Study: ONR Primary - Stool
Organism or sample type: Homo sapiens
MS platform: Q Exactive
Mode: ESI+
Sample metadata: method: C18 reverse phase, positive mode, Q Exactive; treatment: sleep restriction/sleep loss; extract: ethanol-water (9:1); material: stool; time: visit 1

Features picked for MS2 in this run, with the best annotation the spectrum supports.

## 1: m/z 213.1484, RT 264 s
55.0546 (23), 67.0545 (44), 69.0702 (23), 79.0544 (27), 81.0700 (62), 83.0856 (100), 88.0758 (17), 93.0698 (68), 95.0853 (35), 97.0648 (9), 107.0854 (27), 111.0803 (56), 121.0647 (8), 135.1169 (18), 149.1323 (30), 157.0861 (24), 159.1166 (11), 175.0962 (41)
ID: Composition C12H21O3+; not identified further. Estimated probability 1.00.
Fragment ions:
- 159.1166: C12H15+ (loss of 3 H2O)
- 157.0861: C8H13O3+ (loss of C4H8)
- 149.1323: C11H17+ (loss of CH2O2 + H2O)
- 135.1169: C10H15+ (loss of C2H6O3)
- 111.0803: C7H11O+
- 107.0854: C8H11+
- 97.0648: C6H9O+
- 95.0853: C7H11+
- 93.0698: C7H9+
- 83.0856: C6H11+
- 81.0700: C6H9+
- 79.0544: C6H7+
- 69.0702: C5H9+
- 67.0545: C5H7+
- 55.0546: C4H7+

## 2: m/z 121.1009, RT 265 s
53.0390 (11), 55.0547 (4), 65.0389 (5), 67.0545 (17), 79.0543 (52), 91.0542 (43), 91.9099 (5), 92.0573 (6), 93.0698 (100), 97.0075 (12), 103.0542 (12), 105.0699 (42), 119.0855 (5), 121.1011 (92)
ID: Composition C9H13+; not identified further. Estimated probability 1.00.
Fragment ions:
- 121.1011: C9H13+ (precursor)
- 105.0699: C8H9+ (loss of CH4)
- 93.0698: C7H9+ (loss of C2H4)
- 91.0542: C7H7+ (loss of C2H6)
- 79.0543: C6H7+ (loss of C3H6)
- 67.0545: C5H7+ (loss of C4H6)
- 65.0389: C5H5+ (loss of C4H8)
- 55.0547: C4H7+ (loss of C5H6)
- 53.0390: C4H5+ (loss of C5H8)

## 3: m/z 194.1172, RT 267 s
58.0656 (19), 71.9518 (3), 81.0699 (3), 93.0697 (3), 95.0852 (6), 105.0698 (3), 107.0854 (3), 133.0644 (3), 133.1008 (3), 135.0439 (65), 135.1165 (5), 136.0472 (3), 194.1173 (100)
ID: Composition C11H16NO2+; not identified further. Estimated probability 1.00.
Possible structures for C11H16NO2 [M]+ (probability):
- (4-carboxyphenyl)methyl-trimethylazanium, C[N+](C)(C)Cc1ccc(C(=O)O)cc1, p=0.30
- other, p=0.70
Fragment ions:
- 194.1173: C11H16NO2+ (precursor)
- 135.1165: C10H15+ (loss of CHNO2)
- 135.0439: C8H7O2+ (loss of C3H9N)
- 133.1008: C10H13+ (loss of CH3NO2)
- 133.0644: C9H9O+ (loss of C2H7NO)
- 107.0854: C8H11+ (loss of C3H5NO2)
- 105.0698: C8H9+ (loss of C3H7NO2)
- 95.0852: C7H11+ (loss of C4H5NO2)
- 93.0697: C7H9+
- 81.0699: C6H9+
- 58.0656: C3H8N+

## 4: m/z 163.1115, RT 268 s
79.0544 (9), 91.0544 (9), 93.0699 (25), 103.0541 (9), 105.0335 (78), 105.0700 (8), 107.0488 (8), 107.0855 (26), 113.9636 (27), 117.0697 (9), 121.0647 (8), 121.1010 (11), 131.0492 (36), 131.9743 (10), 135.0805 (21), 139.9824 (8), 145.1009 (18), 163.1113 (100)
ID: Composition C11H15O+; not identified further. Estimated probability 1.00.
Possible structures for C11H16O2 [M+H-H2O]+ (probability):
- Dihydroactinidiolide, CC1(C)CCCC2(C)OC(=O)C=C12, p=0.04
- 3-hydroxy-3,7-dimethyl-2,3a,4,7a-tetrahydro-1H-inden-5-one, CC1=CC(=O)CC2C1CCC2(C)O, p=0.04
- CCC(O)C=CC=CC=CC(C)=O (in silico), p=0.03
- other, p=0.89
Fragment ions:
- 163.1113: C11H15O+ (precursor)
- 145.1009: C11H13+ (loss of H2O)
- 135.0805: C9H11O+ (loss of C2H4)
- 121.1010: C9H13+ (loss of C2H2O)
- 121.0647: C8H9O+ (loss of C3H6)
- 117.0697: C9H9+ (loss of C2H6O)
- 107.0855: C8H11+ (loss of C3H4O)
- 107.0488: C7H7O+ (loss of C4H8)
- 105.0700: C8H9+ (loss of C3H6O)
- 105.0335: C7H5O+ (loss of C4H10)
- 103.0541: C8H7+ (loss of C3H8O)
- 93.0699: C7H9+ (loss of C4H6O)
- 91.0544: C7H7+ (loss of C4H8O)
- 79.0544: C6H7+ (loss of C5H8O)

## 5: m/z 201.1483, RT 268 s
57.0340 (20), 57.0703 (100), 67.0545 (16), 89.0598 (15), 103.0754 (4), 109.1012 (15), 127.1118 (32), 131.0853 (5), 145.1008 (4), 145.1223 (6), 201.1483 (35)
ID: Composition C11H21O3+; not identified further. Estimated probability 1.00.
Fragment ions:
- 201.1483: C11H21O3+ (precursor)
- 145.1223: C8H17O2+ (loss of C3H4O)
- 131.0853: C10H11+ (loss of CH10O3)
- 127.1118: C8H15O+ (loss of C3H6O2)
- 109.1012: C8H13+ (loss of C3H8O3)
- 103.0754: C5H11O2+ (loss of C6H10O)
- 67.0545: C5H7+
- 57.0703: C4H9+
- 57.0340: C3H5O+

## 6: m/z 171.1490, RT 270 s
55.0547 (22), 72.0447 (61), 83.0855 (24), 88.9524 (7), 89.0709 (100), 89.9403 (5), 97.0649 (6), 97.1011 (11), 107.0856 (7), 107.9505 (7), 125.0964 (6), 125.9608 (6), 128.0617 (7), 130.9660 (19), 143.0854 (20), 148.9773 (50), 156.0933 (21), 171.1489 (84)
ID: C9H19N2O+; most likely C9H18N2O as [M+H]+. No structure assigned. Estimated probability 0.90.
Possible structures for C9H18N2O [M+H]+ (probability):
- 3-Cyclohexyl-1,1-dimethylurea, CN(C)C(=O)NC1CCCCC1, p=0.27
- other, p=0.73
Fragment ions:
- 171.1489: C9H19N2O+ (precursor)
- 125.0964: C8H13O+ (loss of CH6N2)
- 107.0856: C8H11+ (loss of CH8N2O)
- 97.1011: C7H13+ (loss of C2H6N2O)
- 97.0649: C6H9O+ (loss of C3H10N2)
- 89.0709: C3H9N2O+ (loss of C6H10)
- 83.0855: C6H11+ (loss of C3H8N2O)
- 72.0447: C3H6NO+ (loss of C6H13N)
- 55.0547: C4H7+

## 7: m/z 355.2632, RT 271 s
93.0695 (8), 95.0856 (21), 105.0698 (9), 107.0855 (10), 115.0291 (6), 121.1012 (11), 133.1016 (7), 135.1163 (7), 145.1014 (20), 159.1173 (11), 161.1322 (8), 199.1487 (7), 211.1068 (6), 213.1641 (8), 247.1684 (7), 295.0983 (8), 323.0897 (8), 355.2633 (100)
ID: Composition C24H35O2+; not identified further. Likely class: Steroids and steroid derivatives. Estimated probability 0.99.
Possible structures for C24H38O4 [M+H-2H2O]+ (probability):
- Apocholic acid, CC(CCC(=O)O)C1CCC2=C3CCC4CC(O)CCC4(C)C3CC(O)C21C, p=0.29
- CC(CCC(=O)O)C1CCC2C3C(O)CC4CCC=CC4(C)C3CC(O)C12C, p=0.04
- 3a,7k-chenodeoxy-cholic-acid, CC(CCC(=O)O)C1CCC2C3C(=O)CC4CC(O)CCC4(C)C3CCC12C, p=0.04
- other, p=0.63
Fragment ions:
- 355.2633: C24H35O2+ (precursor)
- 247.1684: C16H23O2+
- 213.1641: C16H21+
- 199.1487: C15H19+
- 161.1322: C12H17+
- 159.1173: C12H15+
- 145.1014: C11H13+
- 135.1163: C10H15+
- 133.1016: C10H13+
- 121.1012: C9H13+
- 107.0855: C8H11+
- 105.0698: C8H9+
- 95.0856: C7H11+
- 93.0695: C7H9+

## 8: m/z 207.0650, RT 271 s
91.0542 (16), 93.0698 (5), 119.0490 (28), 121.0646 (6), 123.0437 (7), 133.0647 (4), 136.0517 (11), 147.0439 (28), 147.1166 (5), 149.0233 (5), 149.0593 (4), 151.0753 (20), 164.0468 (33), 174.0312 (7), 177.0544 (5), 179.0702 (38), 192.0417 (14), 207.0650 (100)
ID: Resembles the [M+H-H2O]+ spectrum of 3,4-Dimethoxycinnamic acid (COc1ccc(C=CC(=O)O)cc1OC, m/z 191.0703); the precursor differs by +O. (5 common, 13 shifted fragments) Ion formula C11H11O4+. Treat the relationship as a lead only.
Fragment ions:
- 207.0650: C11H11O4+ (precursor)
- 192.0417: C10H8O4+•
- 179.0702: C10H11O3+ (loss of CO)
- 177.0544: C10H9O3+ (loss of CH2O)
- 164.0468: C9H8O3+•
- 151.0753: C9H11O2+ (loss of C2O2)
- 149.0593: C9H9O2+ (loss of C2H2O2)
- 149.0233: C8H5O3+ (loss of C3H6O)
- 147.0439: C9H7O2+ (loss of C2H4O2)
- 136.0517: C8H8O2+•
- 133.0647: C9H9O+ (loss of C2H2O3)
- 123.0437: C7H7O2+ (loss of C4H4O2)
- 121.0646: C8H9O+ (loss of C3H2O3)
- 119.0490: C8H7O+ (loss of C3H4O3)
- 91.0542: C7H7+

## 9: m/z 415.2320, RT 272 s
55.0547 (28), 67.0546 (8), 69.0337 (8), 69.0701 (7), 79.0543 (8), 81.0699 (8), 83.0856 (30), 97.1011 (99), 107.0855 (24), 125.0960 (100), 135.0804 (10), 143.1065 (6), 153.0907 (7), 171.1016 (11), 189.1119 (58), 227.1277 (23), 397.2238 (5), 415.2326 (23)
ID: Composition C21H35O8+; not identified further. Estimated probability 0.94.
Fragment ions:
- 415.2326: C21H35O8+ (precursor)
- 227.1277: C12H19O4+
- 189.1119: C9H17O4+
- 171.1016: C9H15O3+
- 153.0907: C9H13O2+
- 143.1065: C8H15O2+
- 135.0804: C9H11O+
- 125.0960: C8H13O+
- 107.0855: C8H11+
- 97.1011: C7H13+
- 83.0856: C6H11+
- 81.0699: C6H9+
- 79.0543: C6H7+
- 69.0701: C5H9+
- 69.0337: C4H5O+
- 67.0546: C5H7+
- 55.0547: C4H7+

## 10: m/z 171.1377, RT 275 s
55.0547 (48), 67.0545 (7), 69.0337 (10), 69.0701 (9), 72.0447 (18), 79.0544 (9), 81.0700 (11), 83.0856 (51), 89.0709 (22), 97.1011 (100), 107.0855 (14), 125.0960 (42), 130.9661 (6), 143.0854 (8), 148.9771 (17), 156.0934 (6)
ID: Composition C10H19O2+; not identified further. Estimated probability 1.00.
Fragment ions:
- 125.0960: C8H13O+ (loss of C2H6O)
- 107.0855: C8H11+ (loss of C2H8O2)
- 97.1011: C7H13+ (loss of C3H6O2)
- 83.0856: C6H11+ (loss of C4H8O2)
- 81.0700: C6H9+ (loss of C4H10O2)
- 79.0544: C6H7+ (loss of C4H12O2)
- 69.0701: C5H9+
- 69.0337: C4H5O+
- 67.0545: C5H7+
- 55.0547: C4H7+

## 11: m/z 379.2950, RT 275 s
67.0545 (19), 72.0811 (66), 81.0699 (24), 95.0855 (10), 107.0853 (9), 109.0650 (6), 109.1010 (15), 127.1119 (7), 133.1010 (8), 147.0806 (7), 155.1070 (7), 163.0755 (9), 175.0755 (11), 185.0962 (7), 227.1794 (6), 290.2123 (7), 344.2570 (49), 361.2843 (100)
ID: C22H39N2O3+; most likely C22H38N2O3 as [M+H]+. No structure assigned. Estimated probability 0.87.
Fragment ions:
- 361.2843: C22H37N2O2+ (loss of H2O)
- 344.2570: C22H34NO2+ (loss of H2O + NH3)
- 290.2123: C18H28NO2+ (loss of C4H11NO)
- 185.0962: C13H13O+
- 175.0755: C11H11O2+
- 163.0755: C10H11O2+
- 155.1070: C9H15O2+
- 147.0806: C10H11O+
- 133.1010: C10H13+
- 127.1119: C8H15O+
- 109.1010: C8H13+
- 109.0650: C7H9O+
- 107.0853: C8H11+
- 95.0855: C7H11+
- 81.0699: C6H9+
- 72.0811: C4H10N+
- 67.0545: C5H7+

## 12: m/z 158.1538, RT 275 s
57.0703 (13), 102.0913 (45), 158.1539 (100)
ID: C9H20NO+; most likely C9H19NO as [M+H]+. No structure assigned. Estimated probability 0.98.
Fragment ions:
- 158.1539: C9H20NO+ (precursor)
- 102.0913: C5H12NO+ (loss of C4H8)
- 57.0703: C4H9+

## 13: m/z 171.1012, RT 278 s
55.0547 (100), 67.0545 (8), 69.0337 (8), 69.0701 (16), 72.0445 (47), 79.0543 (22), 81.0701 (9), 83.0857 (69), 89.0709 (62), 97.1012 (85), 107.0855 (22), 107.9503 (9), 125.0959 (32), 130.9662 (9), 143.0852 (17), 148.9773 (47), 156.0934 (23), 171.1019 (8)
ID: Composition C9H15O3+; not identified further. Likely class: Lactones. Estimated probability 1.00.
Fragment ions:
- 171.1019: C9H15O3+ (precursor)
- 125.0959: C8H13O+ (loss of CH2O2)
- 107.0855: C8H11+ (loss of CH2O2 + H2O)
- 97.1012: C7H13+ (loss of C2H2O3)
- 83.0857: C6H11+ (loss of C3H4O3)
- 81.0701: C6H9+ (loss of C3H6O3)
- 79.0543: C6H7+ (loss of C3H8O3)
- 69.0701: C5H9+
- 69.0337: C4H5O+
- 67.0545: C5H7+
- 55.0547: C4H7+

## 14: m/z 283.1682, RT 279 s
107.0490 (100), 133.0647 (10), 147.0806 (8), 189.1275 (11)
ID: Composition C19H23O2+; not identified further. Estimated probability 1.00.
Possible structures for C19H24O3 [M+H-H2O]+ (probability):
- Centrolobol, Oc1ccc(CCCCC(O)CCc2ccc(O)cc2)cc1, p=0.10
- other, p=0.90
Fragment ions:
- 189.1275: C13H17O+ (loss of C6H6O)
- 147.0806: C10H11O+
- 133.0647: C9H9O+
- 107.0490: C7H7O+

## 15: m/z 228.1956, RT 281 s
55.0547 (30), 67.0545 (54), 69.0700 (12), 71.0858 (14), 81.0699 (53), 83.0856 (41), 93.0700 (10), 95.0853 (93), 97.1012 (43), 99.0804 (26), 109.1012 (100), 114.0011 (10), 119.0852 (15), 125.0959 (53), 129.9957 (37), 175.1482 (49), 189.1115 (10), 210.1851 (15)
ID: C13H26NO2+; most likely C13H22O2 as [M+NH4]+. No structure assigned. Estimated probability 0.74.
Fragment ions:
- 210.1851: C13H24NO+ (loss of H2O)
- 175.1482: C13H19+ (loss of 2 H2O + NH3)
- 125.0959: C8H13O+
- 119.0852: C9H11+
- 109.1012: C8H13+
- 99.0804: C6H11O+
- 97.1012: C7H13+
- 95.0853: C7H11+
- 93.0700: C7H9+
- 83.0856: C6H11+
- 81.0699: C6H9+
- 71.0858: C5H11+
- 69.0700: C5H9+
- 67.0545: C5H7+
- 55.0547: C4H7+

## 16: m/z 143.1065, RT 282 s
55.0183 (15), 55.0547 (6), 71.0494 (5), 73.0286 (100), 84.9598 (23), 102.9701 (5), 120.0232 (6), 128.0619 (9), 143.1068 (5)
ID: Composition C8H15O2+; not identified further. Estimated probability 1.00.
Fragment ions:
- 143.1068: C8H15O2+ (precursor)
- 73.0286: C3H5O2+ (loss of C5H10)
- 71.0494: C4H7O+ (loss of C4H8O)
- 55.0547: C4H7+ (loss of C4H8O2)
- 55.0183: C3H3O+ (loss of C5H12O)

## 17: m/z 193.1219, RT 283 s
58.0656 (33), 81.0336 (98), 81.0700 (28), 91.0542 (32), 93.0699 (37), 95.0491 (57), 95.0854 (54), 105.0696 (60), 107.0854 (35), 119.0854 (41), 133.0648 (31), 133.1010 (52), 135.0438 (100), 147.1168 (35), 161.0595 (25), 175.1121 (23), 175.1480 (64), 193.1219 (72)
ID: Composition C12H17O2+; not identified further. Estimated probability 0.99.
Fragment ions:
- 193.1219: C12H17O2+ (precursor)
- 175.1121: C12H15O+ (loss of H2O)
- 147.1168: C11H15+ (loss of CH2O2)
- 135.0438: C8H7O2+ (loss of C4H10)
- 133.1010: C10H13+ (loss of C2H4O2)
- 133.0648: C9H9O+ (loss of C3H8O)
- 119.0854: C9H11+ (loss of C3H6O2)
- 107.0854: C8H11+ (loss of C4H6O2)
- 105.0696: C8H9+ (loss of C4H8O2)
- 95.0854: C7H11+ (loss of C5H6O2)
- 95.0491: C6H7O+ (loss of C6H10O)
- 93.0699: C7H9+
- 91.0542: C7H7+
- 81.0700: C6H9+
- 81.0336: C5H5O+

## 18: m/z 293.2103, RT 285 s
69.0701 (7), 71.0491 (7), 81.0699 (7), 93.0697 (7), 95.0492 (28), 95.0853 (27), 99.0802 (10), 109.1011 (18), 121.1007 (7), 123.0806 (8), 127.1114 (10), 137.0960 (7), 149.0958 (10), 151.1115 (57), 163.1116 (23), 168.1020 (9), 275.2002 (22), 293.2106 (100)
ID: Composition C18H29O3+; not identified further. Estimated probability 1.00.
Fragment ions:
- 293.2106: C18H29O3+ (precursor)
- 275.2002: C18H27O2+ (loss of H2O)
- 163.1116: C11H15O+
- 151.1115: C10H15O+
- 149.0958: C10H13O+
- 137.0960: C9H13O+
- 127.1114: C8H15O+
- 123.0806: C8H11O+
- 121.1007: C9H13+
- 109.1011: C8H13+
- 99.0802: C6H11O+
- 95.0853: C7H11+
- 95.0492: C6H7O+
- 93.0697: C7H9+
- 81.0699: C6H9+
- 71.0491: C4H7O+
- 69.0701: C5H9+

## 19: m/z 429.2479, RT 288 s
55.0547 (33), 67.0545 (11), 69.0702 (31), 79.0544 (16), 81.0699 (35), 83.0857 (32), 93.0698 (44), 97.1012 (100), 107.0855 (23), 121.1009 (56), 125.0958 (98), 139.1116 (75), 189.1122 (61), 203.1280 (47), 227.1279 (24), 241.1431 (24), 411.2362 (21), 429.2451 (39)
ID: Composition C22H37O8+; not identified further. Estimated probability 0.98.
Fragment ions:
- 429.2451: C22H37O8+ (precursor)
- 411.2362: C22H35O7+ (loss of H2O)
- 241.1431: C13H21O4+
- 227.1279: C12H19O4+
- 203.1280: C10H19O4+
- 189.1122: C9H17O4+
- 139.1116: C9H15O+
- 125.0958: C8H13O+
- 121.1009: C9H13+
- 107.0855: C8H11+
- 97.1012: C7H13+
- 93.0698: C7H9+
- 83.0857: C6H11+
- 81.0699: C6H9+
- 79.0544: C6H7+
- 69.0702: C5H9+
- 67.0545: C5H7+
- 55.0547: C4H7+

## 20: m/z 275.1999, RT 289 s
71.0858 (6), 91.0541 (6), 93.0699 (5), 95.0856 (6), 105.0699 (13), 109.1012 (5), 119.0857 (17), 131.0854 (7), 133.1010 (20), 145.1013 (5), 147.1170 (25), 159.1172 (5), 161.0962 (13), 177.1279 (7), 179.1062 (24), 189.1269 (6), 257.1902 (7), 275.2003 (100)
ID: Composition C18H27O2+; not identified further. Likely class: Fatty Acyls. Estimated probability 1.00.
Fragment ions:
- 275.2003: C18H27O2+ (precursor)
- 257.1902: C18H25O+ (loss of H2O)
- 189.1269: C13H17O+ (loss of C5H10O)
- 179.1062: C11H15O2+ (loss of C7H12)
- 177.1279: C12H17O+ (loss of C6H10O)
- 161.0962: C11H13O+
- 159.1172: C12H15+
- 147.1170: C11H15+
- 145.1013: C11H13+
- 133.1010: C10H13+
- 131.0854: C10H11+
- 119.0857: C9H11+
- 109.1012: C8H13+
- 105.0699: C8H9+
- 95.0856: C7H11+
- 93.0699: C7H9+
- 91.0541: C7H7+
- 71.0858: C5H11+

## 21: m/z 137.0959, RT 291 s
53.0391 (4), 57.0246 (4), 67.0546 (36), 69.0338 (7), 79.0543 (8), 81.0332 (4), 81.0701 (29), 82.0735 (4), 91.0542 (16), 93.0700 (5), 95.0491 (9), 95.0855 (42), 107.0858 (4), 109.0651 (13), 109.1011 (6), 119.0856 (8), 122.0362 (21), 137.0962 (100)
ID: Composition C9H13O+; not identified further. Estimated probability 1.00.
Fragment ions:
- 137.0962: C9H13O+ (precursor)
- 119.0856: C9H11+ (loss of H2O)
- 109.1011: C8H13+ (loss of CO)
- 109.0651: C7H9O+ (loss of C2H4)
- 107.0858: C8H11+ (loss of CH2O)
- 95.0855: C7H11+ (loss of C2H2O)
- 95.0491: C6H7O+ (loss of C3H6)
- 93.0700: C7H9+ (loss of C2H4O)
- 91.0542: C7H7+ (loss of C2H6O)
- 81.0701: C6H9+ (loss of C3H4O)
- 81.0332: C5H5O+ (loss of C4H8)
- 79.0543: C6H7+ (loss of C3H6O)
- 69.0338: C4H5O+ (loss of C5H8)
- 67.0546: C5H7+ (loss of C4H6O)
- 53.0391: C4H5+ (loss of C5H8O)

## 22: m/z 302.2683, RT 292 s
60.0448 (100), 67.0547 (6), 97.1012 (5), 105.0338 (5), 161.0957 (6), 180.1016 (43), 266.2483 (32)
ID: C17H36NO3+; most likely C17H35NO3 as [M+H]+. No structure assigned. Estimated probability 0.93.
Possible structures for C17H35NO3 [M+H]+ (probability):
- CCC(O)CCCCCCCCC1CCC(O)C(CO)N1 (in silico), p=0.12
- 2-dodecyl-5-(hydroxymethyl)pyrrolidine-3,4-diol, CCCCCCCCCCCCC1NC(CO)C(O)C1O, p=0.10
- other, p=0.78
Fragment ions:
- 266.2483: C17H32NO+ (loss of 2 H2O)
- 97.1012: C7H13+
- 67.0547: C5H7+
- 60.0448: C2H6NO+

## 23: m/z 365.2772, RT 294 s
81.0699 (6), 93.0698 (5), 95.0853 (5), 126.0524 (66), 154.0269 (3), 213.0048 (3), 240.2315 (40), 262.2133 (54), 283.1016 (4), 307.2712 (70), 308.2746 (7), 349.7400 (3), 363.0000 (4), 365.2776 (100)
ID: [M+Na]+ of C19H38N2O3: Lauramidopropyl betaine, CCCCCCCCCCCC(=O)NCCC[N+](C)(C)CC(=O)[O-], or an isomer much like it. Likely class: Carboxylic acids and derivatives. Estimated probability 0.93.
Possible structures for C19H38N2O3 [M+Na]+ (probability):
- Lauramidopropyl betaine, CCCCCCCCCCCC(=O)NCCC[N+](C)(C)CC(=O)[O-], p=0.93
- other, p=0.07
Fragment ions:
- 365.2776: C19H38N2NaO3+ (precursor)
- 307.2712: C17H36N2NaO+ (loss of C2H2O2)
- 262.2133: C15H29NNaO+
- 240.2315: C15H30NO+
- 126.0524: C4H9NNaO2+
- 95.0853: C7H11+
- 93.0698: C7H9+
- 81.0699: C6H9+

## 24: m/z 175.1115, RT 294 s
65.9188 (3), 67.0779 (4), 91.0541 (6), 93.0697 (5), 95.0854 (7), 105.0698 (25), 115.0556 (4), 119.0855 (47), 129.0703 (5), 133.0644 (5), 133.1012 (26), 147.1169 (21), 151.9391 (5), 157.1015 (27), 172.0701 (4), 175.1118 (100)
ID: Composition C12H15O+; not identified further. Estimated probability 1.00.
Fragment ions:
- 175.1118: C12H15O+ (precursor)
- 157.1015: C12H13+ (loss of H2O)
- 147.1169: C11H15+ (loss of CO)
- 133.1012: C10H13+ (loss of C2H2O)
- 133.0644: C9H9O+ (loss of C3H6)
- 129.0703: C10H9+ (loss of C2H6O)
- 119.0855: C9H11+ (loss of C3H4O)
- 105.0698: C8H9+ (loss of C4H6O)
- 95.0854: C7H11+ (loss of C5H4O)
- 93.0697: C7H9+ (loss of C5H6O)
- 91.0541: C7H7+ (loss of C5H8O)

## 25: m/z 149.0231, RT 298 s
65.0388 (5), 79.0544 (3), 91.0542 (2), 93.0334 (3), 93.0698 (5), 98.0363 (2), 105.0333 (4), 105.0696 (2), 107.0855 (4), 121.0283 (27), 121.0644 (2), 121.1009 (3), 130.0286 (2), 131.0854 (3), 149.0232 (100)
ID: Composition C8H5O3+; not identified further. Estimated probability 1.00.
Fragment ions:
- 149.0232: C8H5O3+ (precursor)
- 121.0283: C7H5O2+ (loss of CO)
- 105.0333: C7H5O+ (loss of CO2)
- 93.0334: C6H5O+ (loss of C2O2)
- 65.0388: C5H5+ (loss of C3O3)

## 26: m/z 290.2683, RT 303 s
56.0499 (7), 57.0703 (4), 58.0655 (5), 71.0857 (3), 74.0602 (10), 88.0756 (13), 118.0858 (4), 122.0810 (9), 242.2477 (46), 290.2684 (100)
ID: Composition C16H36NO3+; not identified further. Likely class: Organonitrogen compounds. Estimated probability 0.99.
Fragment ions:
- 290.2684: C16H36NO3+ (precursor)
- 242.2477: C15H32NO+ (loss of CH4O2)
- 122.0810: C4H12NO3+
- 118.0858: C5H12NO2+
- 88.0756: C4H10NO+
- 74.0602: C3H8NO+
- 71.0857: C5H11+
- 58.0655: C3H8N+
- 57.0703: C4H9+
- 56.0499: C3H6N+

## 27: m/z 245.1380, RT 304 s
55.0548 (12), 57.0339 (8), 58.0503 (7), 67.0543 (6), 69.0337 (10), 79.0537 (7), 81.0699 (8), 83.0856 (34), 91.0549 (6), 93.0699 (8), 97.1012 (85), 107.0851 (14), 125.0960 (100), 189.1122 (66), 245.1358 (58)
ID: Unknown.

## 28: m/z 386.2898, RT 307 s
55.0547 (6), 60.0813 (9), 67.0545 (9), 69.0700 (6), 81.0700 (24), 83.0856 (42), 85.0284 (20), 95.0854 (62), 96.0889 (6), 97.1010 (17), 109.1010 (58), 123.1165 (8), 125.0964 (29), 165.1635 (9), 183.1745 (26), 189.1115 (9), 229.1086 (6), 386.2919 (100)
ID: Composition C21H40NO5+; not identified further. Estimated probability 1.00.
Fragment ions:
- 386.2919: C21H40NO5+ (precursor)
- 189.1115: C9H17O4+
- 183.1745: C12H23O+
- 165.1635: C12H21+
- 125.0964: C8H13O+
- 123.1165: C9H15+
- 109.1010: C8H13+
- 97.1010: C7H13+
- 95.0854: C7H11+
- 85.0284: C4H5O2+
- 83.0856: C6H11+
- 81.0700: C6H9+
- 69.0700: C5H9+
- 67.0545: C5H7+
- 60.0813: C3H10N+
- 55.0547: C4H7+

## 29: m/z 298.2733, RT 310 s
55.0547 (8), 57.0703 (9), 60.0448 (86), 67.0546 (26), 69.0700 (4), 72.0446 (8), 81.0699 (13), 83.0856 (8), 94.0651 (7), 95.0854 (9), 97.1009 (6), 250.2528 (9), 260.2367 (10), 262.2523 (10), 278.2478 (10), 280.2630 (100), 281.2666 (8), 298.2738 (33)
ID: Composition C18H36NO2+; not identified further. Estimated probability 1.00.
Fragment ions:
- 298.2738: C18H36NO2+ (precursor)
- 280.2630: C18H34NO+ (loss of H2O)
- 262.2523: C18H32N+ (loss of 2 H2O)
- 250.2528: C17H32N+ (loss of CH4O2)
- 97.1009: C7H13+
- 95.0854: C7H11+
- 94.0651: C6H8N+
- 83.0856: C6H11+
- 81.0699: C6H9+
- 72.0446: C3H6NO+
- 69.0700: C5H9+
- 67.0546: C5H7+
- 60.0448: C2H6NO+
- 57.0703: C4H9+
- 55.0547: C4H7+
